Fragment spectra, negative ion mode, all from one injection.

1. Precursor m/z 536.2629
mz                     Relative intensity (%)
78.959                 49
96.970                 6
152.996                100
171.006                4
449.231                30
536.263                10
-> Likely formula C24H44NO10P ([M-H]-, ion C24H43NO10P-). Likely class: Glycerophospholipids. Confidence 0.99. Collision energy 27.5.
Peak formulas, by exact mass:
- m/z 78.959 O3P-
- m/z 96.970 H2O4P-
- m/z 152.996 C3H6O5P-
- m/z 171.006 C3H8O6P-
- m/z 536.263 precursor

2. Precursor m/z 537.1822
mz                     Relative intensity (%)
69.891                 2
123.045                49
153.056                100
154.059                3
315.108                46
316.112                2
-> Likely formula C20H30O13 ([M+CH3COO]-, ion C22H33O15-). Likely class: Organooxygen compounds. Confidence 0.95. Collision energy 27.5.
Chance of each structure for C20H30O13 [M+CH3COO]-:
- OCCc1ccc(OC2OC(CO)C(O)C(O)C2O)c(OC2OC(CO)C(O)C(O)C2O)c1 (in silico) (12%)
- none of these (88%)
Peak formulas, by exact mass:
- m/z 123.045 C7H7O2-
- m/z 153.056 C8H9O3-

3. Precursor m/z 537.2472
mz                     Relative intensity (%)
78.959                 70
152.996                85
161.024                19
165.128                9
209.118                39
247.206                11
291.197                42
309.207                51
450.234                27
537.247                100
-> Likely formula C24H43O11P ([M-H]-, ion C24H42O11P-). Likely class: Glycerophospholipids. Confidence 0.92. Collision energy 27.5.
Peak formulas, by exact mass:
- m/z 78.959 O3P-
- m/z 152.996 C3H6O5P-
- m/z 161.024 C9H5O3-
- m/z 165.128 C11H17O-
- m/z 209.118 C12H17O3-
- m/z 537.247 precursor

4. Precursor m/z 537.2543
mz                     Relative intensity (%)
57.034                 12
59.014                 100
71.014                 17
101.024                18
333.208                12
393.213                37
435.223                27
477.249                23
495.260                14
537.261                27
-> Likely formula C24H42O13 ([M-H]-, ion C24H41O13-). Confidence 0.97. Collision energy 27.5.
Peak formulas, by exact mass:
- m/z 57.034 C3H5O-
- m/z 59.014 C2H3O2-
- m/z 71.014 C3H3O2-
- m/z 101.024 C4H5O3-
- m/z 537.261 precursor

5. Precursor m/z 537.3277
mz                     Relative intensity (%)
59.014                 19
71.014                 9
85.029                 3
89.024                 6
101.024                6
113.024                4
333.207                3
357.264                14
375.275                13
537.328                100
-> Likely formula C26H50O11 ([M-H]-, ion C26H49O11-). Confidence 0.98. Collision energy 27.5.
Peak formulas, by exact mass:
- m/z 59.014 C2H3O2-
- m/z 71.014 C3H3O2-
- m/z 85.029 C4H5O2-
- m/z 89.024 C3H5O3-
- m/z 101.024 C4H5O3-
- m/z 113.024 C5H5O3-
- m/z 537.328 precursor

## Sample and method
Study organism: Canna indica
Mass spectrometer: Q Exactive
Project: Reference metabolome of Canna indica, several tissues, redundant spectra removed
